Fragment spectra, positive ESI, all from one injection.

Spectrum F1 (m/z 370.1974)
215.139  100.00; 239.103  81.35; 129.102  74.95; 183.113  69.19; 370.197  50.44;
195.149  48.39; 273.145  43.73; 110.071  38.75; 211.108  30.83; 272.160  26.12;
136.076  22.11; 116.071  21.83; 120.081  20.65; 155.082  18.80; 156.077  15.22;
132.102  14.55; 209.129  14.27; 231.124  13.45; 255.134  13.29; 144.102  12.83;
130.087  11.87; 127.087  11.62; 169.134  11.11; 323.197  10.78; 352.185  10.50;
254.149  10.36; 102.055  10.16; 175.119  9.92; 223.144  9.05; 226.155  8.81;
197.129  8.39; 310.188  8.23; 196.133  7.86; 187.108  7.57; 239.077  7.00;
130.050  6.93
C17H28N3O6+; most likely C17H27N3O6 as [M+H]+. No structure assigned. Observed at 108 s.
Peak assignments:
370.197 = C17H28N3O6+ precursor
273.145 = C12H21N2O5+
272.160 = C12H22N3O4+
255.134 = C12H19N2O4+
254.149 = C12H20N3O3+
239.103 = C11H15N2O4+
226.155 = C11H20N3O2+
223.144 = C12H19N2O2+
215.139 = C10H19N2O3+
211.108 = C10H15N2O3+
209.129 = C11H17N2O2+
197.129 = C10H17N2O2+
196.133 = C11H18NO2+
195.149 = C11H19N2O+
187.108 = C8H15N2O3+
183.113 = C9H15N2O2+
169.134 = C9H17N2O+
156.077 = C6H10N3O2+
155.082 = C7H11N2O2+
144.102 = C7H14NO2+
136.076 = C8H10NO+
132.102 = C6H14NO2+
130.087 = C6H12NO2+
130.050 = C5H8NO3+
127.087 = C6H11N2O+
116.071 = C5H10NO2+
110.071 = C5H8N3+
102.055 = C4H8NO2+

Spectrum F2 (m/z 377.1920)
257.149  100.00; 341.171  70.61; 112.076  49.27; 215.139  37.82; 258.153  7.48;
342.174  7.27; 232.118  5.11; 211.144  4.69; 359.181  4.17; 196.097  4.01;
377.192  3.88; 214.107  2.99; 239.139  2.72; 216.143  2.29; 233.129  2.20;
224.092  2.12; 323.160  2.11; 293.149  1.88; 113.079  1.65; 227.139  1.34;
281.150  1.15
C16H29N2O8+; most likely C16H28N2O8 as [M+H]+. No structure assigned. Observed at 109 s.
Peak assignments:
377.192 = C16H29N2O8+ precursor
359.181 = C16H27N2O7+
341.171 = C16H25N2O6+
257.149 = C12H21N2O4+
232.118 = C10H18NO5+
215.139 = C10H19N2O3+
211.144 = C11H19N2O2+
196.097 = C10H14NO3+
112.076 = C6H10NO+

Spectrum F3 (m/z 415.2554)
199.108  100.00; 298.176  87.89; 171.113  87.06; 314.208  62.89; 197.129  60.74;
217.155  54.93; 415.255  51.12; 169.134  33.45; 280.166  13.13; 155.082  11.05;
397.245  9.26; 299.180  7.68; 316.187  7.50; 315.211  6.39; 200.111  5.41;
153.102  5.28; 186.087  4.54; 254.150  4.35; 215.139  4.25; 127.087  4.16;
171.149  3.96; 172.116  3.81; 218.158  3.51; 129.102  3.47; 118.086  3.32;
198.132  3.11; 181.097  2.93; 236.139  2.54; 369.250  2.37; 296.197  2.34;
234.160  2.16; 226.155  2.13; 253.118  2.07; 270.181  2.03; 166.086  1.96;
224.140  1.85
C19H35N4O6+; most likely C19H34N4O6 as [M+H]+. No structure assigned. Observed at 110 s.
Structure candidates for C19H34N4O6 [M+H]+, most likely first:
CC(C)C(NC(=O)C(NC(=O)C1CCCN1C(=O)C(N)C(C)O)C(C)C)C(=O)O (in silico) 0.18
other 0.82
Peak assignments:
415.255 = C19H35N4O6+ precursor
397.245 = C19H33N4O5+
316.187 = C14H26N3O5+
314.208 = C15H28N3O4+
298.176 = C14H24N3O4+
280.166 = C14H22N3O3+
254.150 = C12H20N3O3+
217.155 = C10H21N2O3+
215.139 = C10H19N2O3+
199.108 = C9H15N2O3+
197.129 = C10H17N2O2+
186.087 = C7H12N3O3+
171.113 = C8H15N2O2+
169.134 = C9H17N2O+
155.082 = C7H11N2O2+
153.102 = C8H13N2O+
127.087 = C6H11N2O+

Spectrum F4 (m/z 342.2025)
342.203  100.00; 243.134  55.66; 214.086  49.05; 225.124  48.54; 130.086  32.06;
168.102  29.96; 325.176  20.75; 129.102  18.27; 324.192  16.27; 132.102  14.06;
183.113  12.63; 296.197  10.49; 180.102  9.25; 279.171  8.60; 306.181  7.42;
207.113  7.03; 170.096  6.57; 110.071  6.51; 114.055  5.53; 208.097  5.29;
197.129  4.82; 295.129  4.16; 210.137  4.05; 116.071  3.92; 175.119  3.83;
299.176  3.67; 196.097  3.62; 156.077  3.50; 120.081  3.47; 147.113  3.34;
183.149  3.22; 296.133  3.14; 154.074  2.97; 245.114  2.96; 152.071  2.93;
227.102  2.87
Composition C16H28N3O5+; not identified further. Observed at 111 s.
Peak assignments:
342.203 = C16H28N3O5+ precursor
325.176 = C16H25N2O5+
324.192 = C16H26N3O4+
306.181 = C16H24N3O3+
296.197 = C15H26N3O3+
279.171 = C15H23N2O3+
245.114 = C10H17N2O5+
243.134 = C11H19N2O4+
227.102 = C10H15N2O4+
225.124 = C11H17N2O3+
214.086 = C13H12NO2+
208.097 = C11H14NO3+
207.113 = C11H15N2O2+
197.129 = C10H17N2O2+
196.097 = C10H14NO3+
183.149 = C10H19N2O+
183.113 = C9H15N2O2+
180.102 = C10H14NO2+
170.096 = C12H12N+
168.102 = C9H14NO2+
156.077 = C6H10N3O2+
152.071 = C8H10NO2+
147.113 = C6H15N2O2+
132.102 = C6H14NO2+
130.086 = C6H12NO2+
116.071 = C5H10NO2+
114.055 = C5H8NO2+
110.071 = C5H8N3+

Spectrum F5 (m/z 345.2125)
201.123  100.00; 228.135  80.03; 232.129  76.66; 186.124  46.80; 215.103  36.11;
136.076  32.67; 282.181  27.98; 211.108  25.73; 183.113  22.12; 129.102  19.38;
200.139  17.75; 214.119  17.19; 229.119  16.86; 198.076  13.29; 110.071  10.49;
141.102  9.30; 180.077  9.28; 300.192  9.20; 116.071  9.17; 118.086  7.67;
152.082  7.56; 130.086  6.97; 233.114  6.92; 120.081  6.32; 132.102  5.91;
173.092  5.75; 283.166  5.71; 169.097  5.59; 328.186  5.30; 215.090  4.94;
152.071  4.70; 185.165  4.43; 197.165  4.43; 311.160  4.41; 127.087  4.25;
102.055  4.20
C15H29N4O5+; most likely C15H28N4O5 as [M+H]+. No structure assigned. Observed at 112 s.
Peak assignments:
328.186 = C15H26N3O5+
300.192 = C14H26N3O4+
283.166 = C14H23N2O4+
282.181 = C14H24N3O3+
233.114 = C9H17N2O5+
232.129 = C9H18N3O4+
229.119 = C10H17N2O4+
228.135 = C10H18N3O3+
215.103 = C9H15N2O4+
214.119 = C9H16N3O3+
211.108 = C10H15N2O3+
201.123 = C9H17N2O3+
200.139 = C9H18N3O2+
198.076 = C9H12NO4+
197.165 = C11H21N2O+
186.124 = C8H16N3O2+
185.165 = C10H21N2O+
183.113 = C9H15N2O2+
180.077 = C8H10N3O2+
173.092 = C7H13N2O3+
169.097 = C8H13N2O2+
152.082 = C7H10N3O+
152.071 = C8H10NO2+
141.102 = C7H13N2O+
136.076 = C8H10NO+
132.102 = C6H14NO2+
130.086 = C6H12NO2+
127.087 = C6H11N2O+
118.086 = C5H12NO2+
116.071 = C5H10NO2+
110.071 = C5H8N3+
102.055 = C4H8NO2+

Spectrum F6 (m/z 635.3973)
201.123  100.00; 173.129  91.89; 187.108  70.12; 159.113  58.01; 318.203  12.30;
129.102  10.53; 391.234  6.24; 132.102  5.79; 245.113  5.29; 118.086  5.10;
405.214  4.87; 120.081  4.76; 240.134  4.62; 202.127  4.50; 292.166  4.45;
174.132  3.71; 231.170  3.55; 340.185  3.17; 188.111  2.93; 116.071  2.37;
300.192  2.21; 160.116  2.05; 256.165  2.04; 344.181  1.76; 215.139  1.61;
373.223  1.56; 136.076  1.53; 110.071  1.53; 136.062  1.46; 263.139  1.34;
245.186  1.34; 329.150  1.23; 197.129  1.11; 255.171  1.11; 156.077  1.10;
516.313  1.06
Composition C28H55N6O10+; not identified further. Observed at 113 s.
Peak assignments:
405.214 = C19H33O9+
391.234 = C19H35O8+
318.203 = C14H28N3O5+
292.166 = C15H22N3O3+
245.113 = C10H17N2O5+
240.134 = C11H18N3O3+
201.123 = C9H17N2O3+
187.108 = C8H15N2O3+
173.129 = C8H17N2O2+
159.113 = C7H15N2O2+
132.102 = C6H14NO2+
118.086 = C5H12NO2+

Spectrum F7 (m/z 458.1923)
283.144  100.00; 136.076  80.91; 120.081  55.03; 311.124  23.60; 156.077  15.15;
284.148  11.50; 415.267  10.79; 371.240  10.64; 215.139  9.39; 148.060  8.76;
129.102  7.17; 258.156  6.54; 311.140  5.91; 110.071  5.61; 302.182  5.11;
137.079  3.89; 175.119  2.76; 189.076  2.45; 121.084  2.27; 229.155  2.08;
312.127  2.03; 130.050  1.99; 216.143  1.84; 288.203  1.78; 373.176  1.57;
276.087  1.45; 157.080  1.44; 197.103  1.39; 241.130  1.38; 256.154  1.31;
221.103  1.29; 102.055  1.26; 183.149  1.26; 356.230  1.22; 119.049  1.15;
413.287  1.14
C23H28N3O7+; most likely C23H27N3O7 as [M+H]+. No structure assigned. Observed at 114 s.
Structure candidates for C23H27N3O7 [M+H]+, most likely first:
Phe-Tyr-Glu, NC(Cc1ccccc1)C(=O)NC(Cc1ccc(O)cc1)C(=O)NC(CCC(=O)O)C(=O)O 0.47
Tyr-Phe-Glu, NC(Cc1ccc(O)cc1)C(=O)NC(Cc1ccccc1)C(=O)NC(CCC(=O)O)C(=O)O 0.04
other 0.49
Peak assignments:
311.140 = C18H19N2O3+
311.124 = C14H19N2O6+
283.144 = C17H19N2O2+
215.139 = C10H19N2O3+
156.077 = C6H10N3O2+
148.060 = C5H10NO4+
136.076 = C8H10NO+
110.071 = C5H8N3+

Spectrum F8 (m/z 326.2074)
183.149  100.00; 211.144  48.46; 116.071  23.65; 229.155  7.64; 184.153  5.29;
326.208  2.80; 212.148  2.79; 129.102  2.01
C16H28N3O4+; most likely C16H27N3O4 as [M+H]+. No structure assigned. Observed at 114 s.
Structure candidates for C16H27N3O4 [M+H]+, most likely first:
Pro-Ile-Pro, CCC(C)C(NC(=O)C1CCCN1)C(=O)N1CCCC1C(=O)O 0.47
Pro-Leu-Pro, CC(C)CC(NC(=O)C1CCCN1)C(=O)N1CCCC1C(=O)O 0.14
other 0.39
Peak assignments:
326.208 = C16H28N3O4+ precursor
229.155 = C11H21N2O3+
211.144 = C11H19N2O2+
183.149 = C10H19N2O+
116.071 = C5H10NO2+

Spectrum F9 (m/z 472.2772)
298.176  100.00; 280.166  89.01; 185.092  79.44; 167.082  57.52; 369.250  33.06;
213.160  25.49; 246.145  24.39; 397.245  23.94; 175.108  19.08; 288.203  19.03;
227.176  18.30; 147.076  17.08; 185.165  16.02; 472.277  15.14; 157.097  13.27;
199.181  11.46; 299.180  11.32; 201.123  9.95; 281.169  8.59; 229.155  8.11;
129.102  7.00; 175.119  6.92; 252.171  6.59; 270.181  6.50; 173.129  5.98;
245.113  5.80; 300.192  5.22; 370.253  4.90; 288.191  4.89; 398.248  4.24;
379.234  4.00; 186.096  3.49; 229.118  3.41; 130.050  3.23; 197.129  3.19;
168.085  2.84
C21H38N5O7+; most likely C21H37N5O7 as [M+H]+. No structure assigned. Observed at 114 s.
Peak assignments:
472.277 = C21H38N5O7+ precursor
397.245 = C19H33N4O5+
379.234 = C19H31N4O4+
369.250 = C18H33N4O4+
300.192 = C14H26N3O4+
298.176 = C14H24N3O4+
288.203 = C12H26N5O3+
288.191 = C13H26N3O4+
280.166 = C14H22N3O3+
270.181 = C13H24N3O3+
252.171 = C13H22N3O2+
246.145 = C10H20N3O4+
245.113 = C10H17N2O5+
229.155 = C11H21N2O3+
227.176 = C12H23N2O2+
213.160 = C11H21N2O2+
201.123 = C9H17N2O3+
199.181 = C11H23N2O+
185.165 = C10H21N2O+
185.092 = C8H13N2O3+
175.119 = C6H15N4O2+
175.108 = C7H15N2O3+
173.129 = C8H17N2O2+
167.082 = C8H11N2O2+
157.097 = C7H13N2O2+
147.076 = C5H11N2O3+

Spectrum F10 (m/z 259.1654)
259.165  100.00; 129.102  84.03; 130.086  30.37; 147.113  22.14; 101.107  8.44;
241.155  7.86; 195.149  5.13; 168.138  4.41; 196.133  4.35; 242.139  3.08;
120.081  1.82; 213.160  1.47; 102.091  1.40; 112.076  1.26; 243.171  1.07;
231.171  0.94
C12H23N2O4+; most likely C12H22N2O4 as [M+H]+. No structure assigned. Observed at 114 s.
Peak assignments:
259.165 = C12H23N2O4+ precursor
241.155 = C12H21N2O3+
196.133 = C11H18NO2+
195.149 = C11H19N2O+
168.138 = C10H18NO+
147.113 = C6H15N2O2+
130.086 = C6H12NO2+
101.107 = C5H13N2+

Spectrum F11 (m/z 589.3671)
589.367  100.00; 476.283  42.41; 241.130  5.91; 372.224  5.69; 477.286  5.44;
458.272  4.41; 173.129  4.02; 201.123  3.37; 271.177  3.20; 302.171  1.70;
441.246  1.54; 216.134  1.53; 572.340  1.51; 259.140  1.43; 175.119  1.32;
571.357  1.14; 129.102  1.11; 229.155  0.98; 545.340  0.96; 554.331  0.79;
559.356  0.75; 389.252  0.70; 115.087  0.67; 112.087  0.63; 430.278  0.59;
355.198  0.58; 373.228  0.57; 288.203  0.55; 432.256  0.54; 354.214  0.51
C25H49N8O8+; most likely C25H48N8O8 as [M+H]+. No structure assigned. Observed at 115 s.
Peak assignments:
589.367 = C25H49N8O8+ precursor
476.283 = C19H38N7O7+
458.272 = C19H36N7O6+
372.224 = C16H30N5O5+
302.171 = C13H24N3O5+
271.177 = C12H23N4O3+
241.130 = C10H17N4O3+
201.123 = C9H17N2O3+
173.129 = C8H17N2O2+

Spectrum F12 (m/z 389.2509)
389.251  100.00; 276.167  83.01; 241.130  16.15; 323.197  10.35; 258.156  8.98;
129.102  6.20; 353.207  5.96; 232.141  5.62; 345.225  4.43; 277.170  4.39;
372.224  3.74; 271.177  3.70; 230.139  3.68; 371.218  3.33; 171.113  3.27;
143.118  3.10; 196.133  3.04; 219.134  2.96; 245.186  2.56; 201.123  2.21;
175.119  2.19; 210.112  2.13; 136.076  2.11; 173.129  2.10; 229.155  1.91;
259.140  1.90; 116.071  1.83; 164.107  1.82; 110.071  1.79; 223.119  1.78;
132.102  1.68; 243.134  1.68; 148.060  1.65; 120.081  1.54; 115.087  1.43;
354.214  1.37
C16H33N6O5+; most likely C16H32N6O5 as [M+H]+. No structure assigned. Observed at 115 s.
Peak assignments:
389.251 = C16H33N6O5+ precursor
372.224 = C16H30N5O5+
345.225 = C14H29N6O4+
323.197 = C15H25N5O3+•
276.167 = C10H22N5O4+
271.177 = C12H23N4O3+
258.156 = C10H20N5O3+
241.130 = C10H17N4O3+
232.141 = C8H18N5O3+
230.139 = C11H20NO4+

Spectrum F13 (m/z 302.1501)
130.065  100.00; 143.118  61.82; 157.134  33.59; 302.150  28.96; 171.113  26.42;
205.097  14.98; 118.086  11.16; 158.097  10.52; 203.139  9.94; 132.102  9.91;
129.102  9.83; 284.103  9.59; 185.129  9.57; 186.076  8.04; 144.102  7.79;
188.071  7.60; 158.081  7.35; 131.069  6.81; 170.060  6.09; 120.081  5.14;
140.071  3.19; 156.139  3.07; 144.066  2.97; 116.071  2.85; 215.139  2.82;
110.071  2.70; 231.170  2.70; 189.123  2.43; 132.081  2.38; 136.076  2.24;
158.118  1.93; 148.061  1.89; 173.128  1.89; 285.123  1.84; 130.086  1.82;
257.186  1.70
C16H20N3O3+; most likely C16H19N3O3 as [M+H]+. No structure assigned. Observed at 117 s.
Structure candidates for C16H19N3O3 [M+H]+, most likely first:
prolyltryptophan, O=C(O)C(Cc1c[nH]c2ccccc12)NC(=O)C1CCCN1 0.22
other 0.78
Peak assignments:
302.150 = C16H20N3O3+ precursor
205.097 = C11H13N2O2+
188.071 = C11H10NO2+
171.113 = C8H15N2O2+
170.060 = C11H8NO+
158.097 = C11H12N+
158.081 = C7H12NO3+
144.102 = C7H14NO2+
143.118 = C7H15N2O+
132.102 = C6H14NO2+
130.065 = C9H8N+
118.086 = C5H12NO2+

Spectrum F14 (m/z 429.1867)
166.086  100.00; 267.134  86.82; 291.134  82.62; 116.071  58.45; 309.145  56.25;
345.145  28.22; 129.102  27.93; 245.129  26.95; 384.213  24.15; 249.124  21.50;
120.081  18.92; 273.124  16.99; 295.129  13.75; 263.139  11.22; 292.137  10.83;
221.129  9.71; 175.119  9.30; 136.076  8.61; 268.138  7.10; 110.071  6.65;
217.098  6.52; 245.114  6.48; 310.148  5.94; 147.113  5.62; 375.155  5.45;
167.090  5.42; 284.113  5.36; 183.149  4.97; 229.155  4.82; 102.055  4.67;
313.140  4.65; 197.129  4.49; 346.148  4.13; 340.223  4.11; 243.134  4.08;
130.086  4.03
C19H29N2O9+; most likely C19H28N2O9 as [M+H]+. No structure assigned. Observed at 117 s.
Peak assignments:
375.155 = C19H23N2O6+
345.145 = C18H21N2O5+
313.140 = C14H21N2O6+
309.145 = C15H21N2O5+
295.129 = C14H19N2O5+
291.134 = C15H19N2O4+
284.113 = C13H18NO6+
267.134 = C13H19N2O4+
263.139 = C14H19N2O3+
249.124 = C13H17N2O3+
245.129 = C14H17N2O2+
245.114 = C10H17N2O5+
243.134 = C11H19N2O4+
229.155 = C11H21N2O3+
221.129 = C12H17N2O2+
217.098 = C12H13N2O2+
197.129 = C10H17N2O2+
183.149 = C10H19N2O+
166.086 = C9H12NO2+
147.113 = C6H15N2O2+
136.076 = C8H10NO+
130.086 = C6H12NO2+
116.071 = C5H10NO2+
102.055 = C4H8NO2+

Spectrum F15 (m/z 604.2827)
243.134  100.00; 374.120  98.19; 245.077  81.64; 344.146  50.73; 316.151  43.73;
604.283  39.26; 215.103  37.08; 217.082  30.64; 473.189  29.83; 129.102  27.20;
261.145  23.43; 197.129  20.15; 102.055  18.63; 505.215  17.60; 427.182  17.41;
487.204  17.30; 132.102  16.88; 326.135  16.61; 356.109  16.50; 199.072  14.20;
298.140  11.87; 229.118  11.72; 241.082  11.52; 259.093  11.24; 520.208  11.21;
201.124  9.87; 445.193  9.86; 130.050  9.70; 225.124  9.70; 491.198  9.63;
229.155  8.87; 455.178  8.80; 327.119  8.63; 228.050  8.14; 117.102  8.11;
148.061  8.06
C25H42N5O12+; most likely C25H41N5O12 as [M+H]+. No structure assigned. Observed at 119 s.
Peak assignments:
604.283 = C25H42N5O12+ precursor
505.215 = C20H33N4O11+
491.198 = C19H31N4O11+
487.204 = C20H31N4O10+
473.189 = C19H29N4O10+
455.178 = C19H27N4O9+
445.193 = C18H29N4O9+
374.120 = C14H20N3O9+
356.109 = C14H18N3O8+
344.146 = C14H22N3O7+
327.119 = C14H19N2O7+
326.135 = C14H20N3O6+
316.151 = C13H22N3O6+
298.140 = C13H20N3O5+
261.145 = C11H21N2O5+
259.093 = C10H15N2O6+
245.077 = C9H13N2O6+
243.134 = C11H19N2O4+
241.082 = C10H13N2O5+
229.155 = C11H21N2O3+
229.118 = C10H17N2O4+
228.050 = C9H10NO6+
225.124 = C11H17N2O3+
217.082 = C8H13N2O5+
215.103 = C9H15N2O4+
201.124 = C9H17N2O3+
199.072 = C8H11N2O4+
197.129 = C10H17N2O2+
148.061 = C5H10NO4+
132.102 = C6H14NO2+
130.050 = C5H8NO3+
117.102 = C5H13N2O+
102.055 = C4H8NO2+

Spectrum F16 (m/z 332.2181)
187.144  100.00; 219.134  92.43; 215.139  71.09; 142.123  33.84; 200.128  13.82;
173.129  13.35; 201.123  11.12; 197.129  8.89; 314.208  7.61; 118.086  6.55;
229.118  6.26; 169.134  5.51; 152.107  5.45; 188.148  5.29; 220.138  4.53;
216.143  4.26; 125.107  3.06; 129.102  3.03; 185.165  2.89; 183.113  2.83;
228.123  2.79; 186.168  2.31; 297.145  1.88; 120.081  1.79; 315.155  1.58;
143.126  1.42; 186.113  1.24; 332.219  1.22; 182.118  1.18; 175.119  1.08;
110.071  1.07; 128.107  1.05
C15H30N3O5+; most likely C15H29N3O5 as [M+H]+. No structure assigned. Observed at 121 s.
Structure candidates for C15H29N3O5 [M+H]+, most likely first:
Leu-Thr-Val, CC(C)CC(N)C(=O)NC(C(=O)NC(C(=O)O)C(C)C)C(C)O 0.18
Ile-Thr-Val, CCC(C)C(N)C(=O)NC(C(=O)NC(C(=O)O)C(C)C)C(C)O 0.09
other 0.73
Peak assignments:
332.219 = C15H30N3O5+ precursor
314.208 = C15H28N3O4+
229.118 = C10H17N2O4+
219.134 = C9H19N2O4+
215.139 = C10H19N2O3+
201.123 = C9H17N2O3+
200.128 = C10H18NO3+
197.129 = C10H17N2O2+
187.144 = C9H19N2O2+
173.129 = C8H17N2O2+
169.134 = C9H17N2O+
152.107 = C9H14NO+
142.123 = C8H16NO+
118.086 = C5H12NO2+

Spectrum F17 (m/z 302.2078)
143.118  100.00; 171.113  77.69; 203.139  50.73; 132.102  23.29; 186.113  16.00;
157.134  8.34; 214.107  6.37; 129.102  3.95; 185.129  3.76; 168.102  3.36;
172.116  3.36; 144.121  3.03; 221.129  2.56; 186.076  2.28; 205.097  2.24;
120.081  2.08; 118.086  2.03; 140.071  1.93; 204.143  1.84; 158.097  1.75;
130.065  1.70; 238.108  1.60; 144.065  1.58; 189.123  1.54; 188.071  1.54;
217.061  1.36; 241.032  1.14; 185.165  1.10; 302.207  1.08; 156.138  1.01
C14H28N3O4+; most likely C14H27N3O4 as [M+H]+. No structure assigned. Observed at 122 s.
Structure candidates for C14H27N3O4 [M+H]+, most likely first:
Val-Ala-Ile, CCC(C)C(NC(=O)C(C)NC(=O)C(N)C(C)C)C(=O)O 0.12
Val-Ala-Leu, CC(C)CC(NC(=O)C(C)NC(=O)C(N)C(C)C)C(=O)O 0.09
other 0.79
Peak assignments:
302.207 = C14H28N3O4+ precursor
214.107 = C10H16NO4+
203.139 = C9H19N2O3+
186.113 = C9H16NO3+
171.113 = C8H15N2O2+
157.134 = C8H17N2O+
143.118 = C7H15N2O+
132.102 = C6H14NO2+

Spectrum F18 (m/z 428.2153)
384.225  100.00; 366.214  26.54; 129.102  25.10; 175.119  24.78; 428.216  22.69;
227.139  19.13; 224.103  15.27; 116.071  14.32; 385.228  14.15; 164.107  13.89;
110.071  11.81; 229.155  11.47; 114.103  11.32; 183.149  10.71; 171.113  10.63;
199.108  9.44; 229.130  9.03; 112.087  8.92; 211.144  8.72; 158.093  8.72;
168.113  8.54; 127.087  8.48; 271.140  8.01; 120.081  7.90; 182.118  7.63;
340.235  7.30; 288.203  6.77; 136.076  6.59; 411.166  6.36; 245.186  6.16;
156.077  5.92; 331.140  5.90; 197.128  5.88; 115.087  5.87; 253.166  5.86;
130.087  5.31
Composition C21H31N3NaO5+; not identified further. This ion alone may not settle the call. Observed at 124 s.
Peak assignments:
428.216 = C21H31N3NaO5+ precursor
384.225 = C20H31N3NaO3+
366.214 = C20H29N3NaO2+
340.235 = C19H31N3NaO+
245.186 = C12H25N2O3+
229.155 = C11H21N2O3+
227.139 = C11H19N2O3+
224.103 = C10H14N3O3+
211.144 = C11H19N2O2+
199.108 = C9H15N2O3+
197.128 = C10H17N2O2+
183.149 = C10H19N2O+
182.118 = C10H16NO2+
171.113 = C8H15N2O2+
168.113 = C8H14N3O+
164.107 = C10H14NO+
158.093 = C6H12N3O2+
156.077 = C6H10N3O2+
136.076 = C8H10NO+
130.087 = C6H12NO2+
127.087 = C6H11N2O+
116.071 = C5H10NO2+
115.087 = C5H11N2O+
114.103 = C5H12N3+
112.087 = C5H10N3+
110.071 = C5H8N3+

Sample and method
Sample origin: Mitsuaria sp. BK037
Instrument: Q Exactive
Sample metadata: method: C18 reverse phase, positive mode, Q Exactive; strain: Mitsuaria sp. BK037; material: culture supernatant; extract: methanol-water (1:1); medium: R2A
Project: Populus trees 153 microbial isolates
Accession: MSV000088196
